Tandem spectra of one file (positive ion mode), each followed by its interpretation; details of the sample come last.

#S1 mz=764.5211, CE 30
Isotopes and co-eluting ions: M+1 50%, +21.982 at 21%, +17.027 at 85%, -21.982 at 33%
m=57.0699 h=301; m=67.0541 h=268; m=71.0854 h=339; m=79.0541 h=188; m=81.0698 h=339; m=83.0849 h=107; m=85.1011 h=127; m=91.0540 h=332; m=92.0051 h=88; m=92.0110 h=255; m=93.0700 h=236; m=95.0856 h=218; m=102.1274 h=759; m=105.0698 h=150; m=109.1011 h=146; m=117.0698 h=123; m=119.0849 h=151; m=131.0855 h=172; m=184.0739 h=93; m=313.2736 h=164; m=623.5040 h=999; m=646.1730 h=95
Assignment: Ion formula C43H75NO8P+; adduct and structure open. Class: Glycerophospholipids. Confidence 0.99. tR 19.3 min.
Annotated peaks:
  57.0699: C4H9+
  67.0541: C5H7+
  71.0854: C5H11+
  79.0541: C6H7+
  81.0698: C6H9+
  83.0849: C6H11+
  85.1011: C6H13+
  91.0540: C7H7+
  93.0700: C7H9+
  95.0856: C7H11+
  102.1274: C6H16N+
  105.0698: C8H9+
  109.1011: C8H13+
  117.0698: C9H9+
  119.0849: C9H11+
  131.0855: C10H11+
  313.2736: C19H37O3+
  623.5040: C37H70NO4P+•

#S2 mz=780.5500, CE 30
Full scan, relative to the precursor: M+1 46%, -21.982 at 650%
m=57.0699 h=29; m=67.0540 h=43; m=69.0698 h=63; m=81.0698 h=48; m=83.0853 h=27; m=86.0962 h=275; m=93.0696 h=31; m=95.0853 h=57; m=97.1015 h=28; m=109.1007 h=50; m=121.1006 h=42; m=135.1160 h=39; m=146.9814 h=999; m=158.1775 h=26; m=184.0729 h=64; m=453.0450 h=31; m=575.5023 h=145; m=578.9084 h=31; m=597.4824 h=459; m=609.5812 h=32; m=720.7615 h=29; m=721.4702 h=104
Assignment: Ion C42H80NNaO8P+, likely [M+Na]+ of C42H80NO8P; structure open. Class: Glycerophospholipids. Confidence 0.97. tR 19.3 min.
Annotated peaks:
  67.0540: C5H7+
  69.0698: C5H9+
  81.0698: C6H9+
  86.0962: C5H12N+
  95.0853: C7H11+
  109.1007: C8H13+
  121.1006: C9H13+
  146.9814: C2H5NaO4P+
  575.5023: C37H67O4+

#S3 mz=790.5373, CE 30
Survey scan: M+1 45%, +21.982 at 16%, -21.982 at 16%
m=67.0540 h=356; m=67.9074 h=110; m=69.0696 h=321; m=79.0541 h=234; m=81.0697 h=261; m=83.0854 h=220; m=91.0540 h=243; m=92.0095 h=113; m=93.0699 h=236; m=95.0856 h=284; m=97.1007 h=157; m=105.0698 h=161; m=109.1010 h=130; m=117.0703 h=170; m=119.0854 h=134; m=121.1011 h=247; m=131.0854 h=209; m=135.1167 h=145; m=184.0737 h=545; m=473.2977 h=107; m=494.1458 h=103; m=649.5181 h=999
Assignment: Ion formula C45H77NO8P+; adduct and structure open. Class: Glycerophospholipids. Confidence 0.99. tR 19.3 min.
Annotated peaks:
  67.0540: C5H7+
  69.0696: C5H9+
  79.0541: C6H7+
  81.0697: C6H9+
  83.0854: C6H11+
  91.0540: C7H7+
  93.0699: C7H9+
  95.0856: C7H11+
  97.1007: C7H13+
  105.0698: C8H9+
  109.1010: C8H13+
  117.0703: C9H9+
  119.0854: C9H11+
  121.1011: C9H13+
  131.0854: C10H11+
  135.1167: C10H15+
  184.0737: C5H15NO4P+
  649.5181: C43H69O4+ loss of C2H8NO4P

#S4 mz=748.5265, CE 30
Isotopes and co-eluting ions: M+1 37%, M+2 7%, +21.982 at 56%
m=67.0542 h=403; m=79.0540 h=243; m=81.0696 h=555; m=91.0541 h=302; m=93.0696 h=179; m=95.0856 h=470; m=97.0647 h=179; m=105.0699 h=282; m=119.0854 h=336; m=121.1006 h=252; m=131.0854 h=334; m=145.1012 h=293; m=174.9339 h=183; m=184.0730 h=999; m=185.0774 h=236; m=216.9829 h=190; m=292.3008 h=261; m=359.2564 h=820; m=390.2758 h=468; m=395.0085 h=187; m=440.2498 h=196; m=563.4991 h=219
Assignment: Ion formula C43H75NO7P+; adduct and structure open. Class: Glycerophospholipids. Confidence 1.00. tR 19.4 min.
Annotated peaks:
  67.0542: C5H7+
  79.0540: C6H7+
  81.0696: C6H9+
  91.0541: C7H7+
  93.0696: C7H9+
  95.0856: C7H11+
  97.0647: C6H9O+
  105.0699: C8H9+
  119.0854: C9H11+
  121.1006: C9H13+
  131.0854: C10H11+
  145.1012: C11H13+
  184.0730: C5H15NO4P+
  359.2564: C23H35O3+
  390.2758: C20H41NO4P+

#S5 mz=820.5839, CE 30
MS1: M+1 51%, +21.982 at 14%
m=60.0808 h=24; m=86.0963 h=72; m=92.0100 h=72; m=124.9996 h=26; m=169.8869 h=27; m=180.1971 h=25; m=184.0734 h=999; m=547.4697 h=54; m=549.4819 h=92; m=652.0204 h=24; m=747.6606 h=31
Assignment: Ion formula C47H83NO8P+; adduct and structure open. Class: Glycerophospholipids. Confidence 0.99. tR 19.4 min.
Annotated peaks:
  86.0963: C5H12N+
  184.0734: C5H15NO4P+
  547.4697: C35H63O4+

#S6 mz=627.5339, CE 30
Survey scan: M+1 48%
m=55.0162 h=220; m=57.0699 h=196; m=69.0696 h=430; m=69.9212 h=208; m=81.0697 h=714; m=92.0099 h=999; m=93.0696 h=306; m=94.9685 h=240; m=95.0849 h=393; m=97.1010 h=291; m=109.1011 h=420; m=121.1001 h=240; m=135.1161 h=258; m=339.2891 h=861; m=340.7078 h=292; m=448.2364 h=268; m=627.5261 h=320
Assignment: Ion formula probably C41H71O4+. Confidence 0.51. tR 19.4 min.
Annotated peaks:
  57.0699: C4H9+
  69.0696: C5H9+
  81.0697: C6H9+
  93.0696: C7H9+
  95.0849: C7H11+
  97.1010: C7H13+
  109.1011: C8H13+
  121.1001: C9H13+
  135.1161: C10H15+
  339.2891: C21H39O3+
  627.5261: C41H71O4+ precursor

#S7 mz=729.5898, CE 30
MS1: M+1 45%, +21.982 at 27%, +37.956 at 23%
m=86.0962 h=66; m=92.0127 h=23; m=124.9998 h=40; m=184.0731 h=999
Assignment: Fragments are those of a sphingomyelin. Mass fits SM 36:2;O2, C41H81N2O6P, as [M+H]+. tR 19.4 min.
Annotated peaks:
  86.0962: C5H12N+
  124.9998: C2H6O4P+
  184.0731: C5H15NO4P+

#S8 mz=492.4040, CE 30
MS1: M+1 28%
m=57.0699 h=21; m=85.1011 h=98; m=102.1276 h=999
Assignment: Ion formula probably C30H54NO4+. Confidence 0.81. tR 19.4 min.
Annotated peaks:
  85.1011: C6H13+

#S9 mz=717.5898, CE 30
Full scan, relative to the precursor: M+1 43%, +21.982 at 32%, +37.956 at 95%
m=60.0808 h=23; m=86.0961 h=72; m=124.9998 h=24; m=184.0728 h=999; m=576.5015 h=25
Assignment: sphingomyelin; SM 35:1;O2; C40H81N2O6P; [M+H]+. tR 19.4 min.
Annotated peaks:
  86.0961: C5H12N+
  184.0728: C5H15NO4P+

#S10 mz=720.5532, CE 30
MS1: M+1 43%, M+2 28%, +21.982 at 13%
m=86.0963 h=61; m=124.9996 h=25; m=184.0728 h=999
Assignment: Ion formula C39H79NO8P+; adduct and structure open. Class: Glycerophospholipids. Confidence 1.00. tR 19.4 min.
Annotated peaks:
  86.0963: C5H12N+
  184.0728: C5H15NO4P+

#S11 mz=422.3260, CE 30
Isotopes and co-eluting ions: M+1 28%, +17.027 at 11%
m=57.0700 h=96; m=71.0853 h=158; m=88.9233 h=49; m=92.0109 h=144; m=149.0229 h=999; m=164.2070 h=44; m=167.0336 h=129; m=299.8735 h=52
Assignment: Ion C25H44NO4+, likely [M+NH4]+ of C25H40O4; structure open. Class: Benzene and substituted derivatives. Confidence 0.93. tR 19.4 min.
Annotated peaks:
  57.0700: C4H9+
  71.0853: C5H11+
  149.0229: C8H5O3+
  167.0336: C8H7O4+

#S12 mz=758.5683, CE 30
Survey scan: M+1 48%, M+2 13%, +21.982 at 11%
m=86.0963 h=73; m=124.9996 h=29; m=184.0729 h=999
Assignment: [M+H]+ of PC 34:2, C42H80NO8P. Confidence 0.97. tR 19.4 min.
Annotated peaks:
  86.0963: C5H12N+
  184.0729: C5H15NO4P+

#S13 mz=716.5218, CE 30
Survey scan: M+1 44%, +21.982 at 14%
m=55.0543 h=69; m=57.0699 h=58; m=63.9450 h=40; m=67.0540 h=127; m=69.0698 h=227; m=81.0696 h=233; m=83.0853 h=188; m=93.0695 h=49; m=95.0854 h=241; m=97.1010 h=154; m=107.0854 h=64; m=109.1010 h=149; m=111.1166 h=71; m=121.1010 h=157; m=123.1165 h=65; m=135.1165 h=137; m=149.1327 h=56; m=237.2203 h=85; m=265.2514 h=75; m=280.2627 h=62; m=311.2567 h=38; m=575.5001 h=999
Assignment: Level 3: PE 34:2 | C39H74NO8P | [M+H]+. tR 19.4 min.
Annotated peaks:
  55.0543: C4H7+
  57.0699: C4H9+
  67.0540: C5H7+
  69.0698: C5H9+
  81.0696: C6H9+
  83.0853: C6H11+
  93.0695: C7H9+
  95.0854: C7H11+
  97.1010: C7H13+
  107.0854: C8H11+
  109.1010: C8H13+
  111.1166: C8H15+
  121.1010: C9H13+
  123.1165: C9H15+
  135.1165: C10H15+
  149.1327: C11H17+
  237.2203: C16H29O+
  265.2514: C18H33O+
  280.2627: C18H34NO+

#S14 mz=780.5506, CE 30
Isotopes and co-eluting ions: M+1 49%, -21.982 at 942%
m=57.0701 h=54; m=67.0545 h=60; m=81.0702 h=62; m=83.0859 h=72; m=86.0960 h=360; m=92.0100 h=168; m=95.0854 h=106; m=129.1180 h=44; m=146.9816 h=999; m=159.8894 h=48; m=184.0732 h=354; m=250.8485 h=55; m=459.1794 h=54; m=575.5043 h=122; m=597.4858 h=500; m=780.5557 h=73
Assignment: Ion C42H80NNaO8P+, likely [M+Na]+ of C42H80NO8P; structure open. Class: Glycerophospholipids. Confidence 0.96. tR 19.4 min.
Annotated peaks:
  57.0701: C4H9+
  67.0545: C5H7+
  81.0702: C6H9+
  83.0859: C6H11+
  86.0960: C5H12N+
  92.0100: C3H3NNaO+
  95.0854: C7H11+
  146.9816: C2H5NaO4P+
  780.5557: C42H80NNaO8P+ precursor

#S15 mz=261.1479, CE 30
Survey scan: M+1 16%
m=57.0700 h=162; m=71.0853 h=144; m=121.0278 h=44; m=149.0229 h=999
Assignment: Ion formula C16H21O3+; adduct and structure open. Class: Benzene and substituted derivatives. Confidence 1.00. tR 19.5 min.
Annotated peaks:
  57.0700: C4H9+
  71.0853: C5H11+ loss of C11H10O3
  121.0278: C7H5O2+ loss of C9H16O
  149.0229: C8H5O3+ loss of C8H16

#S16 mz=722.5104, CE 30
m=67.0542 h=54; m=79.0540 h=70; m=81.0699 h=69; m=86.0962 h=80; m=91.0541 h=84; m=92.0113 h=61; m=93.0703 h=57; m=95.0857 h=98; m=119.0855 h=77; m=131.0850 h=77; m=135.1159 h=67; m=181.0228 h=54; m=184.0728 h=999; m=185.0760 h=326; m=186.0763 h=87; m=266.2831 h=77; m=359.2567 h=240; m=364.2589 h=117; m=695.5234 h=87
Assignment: Ion formula C41H73NO7P+; adduct and structure open. Class: Glycerophospholipids. Confidence 0.99. tR 19.5 min.
Annotated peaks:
  67.0542: C5H7+
  79.0540: C6H7+
  81.0699: C6H9+
  86.0962: C5H12N+
  91.0541: C7H7+
  93.0703: C7H9+
  95.0857: C7H11+
  119.0855: C9H11+
  131.0850: C10H11+
  135.1159: C10H15+
  184.0728: C5H15NO4P+
  266.2831: C18H36N+
  359.2567: C23H35O3+
  364.2589: C22H36O4+•

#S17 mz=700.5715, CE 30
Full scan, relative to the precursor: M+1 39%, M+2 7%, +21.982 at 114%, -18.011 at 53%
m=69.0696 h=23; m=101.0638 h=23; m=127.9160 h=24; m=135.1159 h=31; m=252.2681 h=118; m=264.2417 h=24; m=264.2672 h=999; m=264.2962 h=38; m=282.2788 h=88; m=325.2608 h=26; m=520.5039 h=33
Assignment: Lipid: HexCer 18:1;O2/16:0 (C40H77NO8, [M+H]+). tR 19.5 min.
Annotated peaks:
  252.2681: C17H34N+
  264.2672: C18H34N+
  282.2788: C18H36NO+

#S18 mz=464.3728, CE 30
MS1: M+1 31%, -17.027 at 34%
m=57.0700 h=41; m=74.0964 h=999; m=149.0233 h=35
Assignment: Ion formula probably C28H50NO4+. Confidence 0.78. tR 19.5 min.
Annotated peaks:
  57.0700: C4H9+
  74.0964: C4H12N+

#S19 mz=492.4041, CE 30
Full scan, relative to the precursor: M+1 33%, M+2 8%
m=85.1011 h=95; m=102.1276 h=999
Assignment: Ion formula probably C30H54NO4+. Confidence 0.81. tR 19.5 min.
Annotated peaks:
  85.1011: C6H13+

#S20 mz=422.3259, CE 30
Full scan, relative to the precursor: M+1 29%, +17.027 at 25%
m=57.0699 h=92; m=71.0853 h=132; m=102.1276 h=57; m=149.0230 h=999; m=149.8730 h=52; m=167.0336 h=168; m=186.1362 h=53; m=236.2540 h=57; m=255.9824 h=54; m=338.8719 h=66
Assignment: Ion C25H44NO4+, likely [M+NH4]+ of C25H40O4; structure open. Class: Benzene and substituted derivatives. Confidence 0.92. tR 19.5 min.
Annotated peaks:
  57.0699: C4H9+
  71.0853: C5H11+
  149.0230: C8H5O3+
  167.0336: C8H7O4+

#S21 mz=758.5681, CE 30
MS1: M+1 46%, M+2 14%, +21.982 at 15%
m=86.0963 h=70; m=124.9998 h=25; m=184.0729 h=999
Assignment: Fragments are those of a phosphatidylcholine. Mass fits PC 34:2, C42H80NO8P, as [M+H]+. tR 19.6 min.
Annotated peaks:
  86.0963: C5H12N+
  184.0729: C5H15NO4P+

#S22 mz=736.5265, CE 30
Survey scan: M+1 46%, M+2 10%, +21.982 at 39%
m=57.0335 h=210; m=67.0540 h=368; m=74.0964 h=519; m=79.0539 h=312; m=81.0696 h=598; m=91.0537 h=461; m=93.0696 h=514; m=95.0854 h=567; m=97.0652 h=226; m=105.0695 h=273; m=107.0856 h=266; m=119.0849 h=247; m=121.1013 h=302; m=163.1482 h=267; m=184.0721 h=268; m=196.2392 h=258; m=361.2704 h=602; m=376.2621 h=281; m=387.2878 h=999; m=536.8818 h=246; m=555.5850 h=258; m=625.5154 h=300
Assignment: Ion formula C42H75NO7P+; adduct and structure open. Class: Glycerophospholipids. Confidence 0.95. tR 19.6 min.
Annotated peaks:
  57.0335: C3H5O+
  67.0540: C5H7+
  74.0964: C4H12N+
  79.0539: C6H7+
  81.0696: C6H9+
  91.0537: C7H7+
  93.0696: C7H9+
  95.0854: C7H11+
  97.0652: C6H9O+
  105.0695: C8H9+
  107.0856: C8H11+
  119.0849: C9H11+
  121.1013: C9H13+
  163.1482: C12H19+
  184.0721: C5H15NO4P+
  376.2621: C26H34NO+
  387.2878: C25H39O3+
  555.5850: C40H75+ loss of C2NO7P

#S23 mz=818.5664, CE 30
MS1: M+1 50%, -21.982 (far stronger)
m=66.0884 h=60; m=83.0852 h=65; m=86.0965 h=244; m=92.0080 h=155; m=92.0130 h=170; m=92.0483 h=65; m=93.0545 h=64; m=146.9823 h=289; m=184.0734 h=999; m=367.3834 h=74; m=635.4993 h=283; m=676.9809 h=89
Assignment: Ion formula C45H82NNaO8P+; adduct and structure open. Class: Glycerophospholipids. Confidence 0.97. tR 19.6 min.
Annotated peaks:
  83.0852: C6H11+
  86.0965: C5H12N+
  92.0483: C6H6N+
  93.0545: C3H9O3+
  146.9823: C2H5NaO4P+

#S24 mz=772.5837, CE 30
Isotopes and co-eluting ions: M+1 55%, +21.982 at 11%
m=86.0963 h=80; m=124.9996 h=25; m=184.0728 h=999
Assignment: Ion formula C43H83NO8P+; adduct and structure open. Class: Glycerophospholipids. Confidence 1.00. tR 19.6 min.
Annotated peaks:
  86.0963: C5H12N+
  184.0728: C5H15NO4P+

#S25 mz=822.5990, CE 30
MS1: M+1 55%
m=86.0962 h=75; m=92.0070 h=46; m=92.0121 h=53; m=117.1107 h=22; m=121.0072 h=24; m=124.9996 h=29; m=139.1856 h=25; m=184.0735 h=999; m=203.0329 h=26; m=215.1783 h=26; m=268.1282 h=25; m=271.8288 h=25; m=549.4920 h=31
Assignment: Ion formula C47H85NO8P+; adduct and structure open. Class: Glycerophospholipids. Confidence 0.99. tR 19.6 min.
Annotated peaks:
  86.0962: C5H12N+
  184.0735: C5H15NO4P+

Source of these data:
Organism: Mus musculus
Instrument: Thermo Q Exactive Orbitrap
Sample metadata: dose: 100 uM; time: 96 h; material: differentiated adipocytes (cultured cells); treatment: branched-chain fatty acid mix (iso-FA 16:0, iso-FA 17:0, anteiso-FA 17:0); genotype: wild type; strain: 3T3-L1
Title: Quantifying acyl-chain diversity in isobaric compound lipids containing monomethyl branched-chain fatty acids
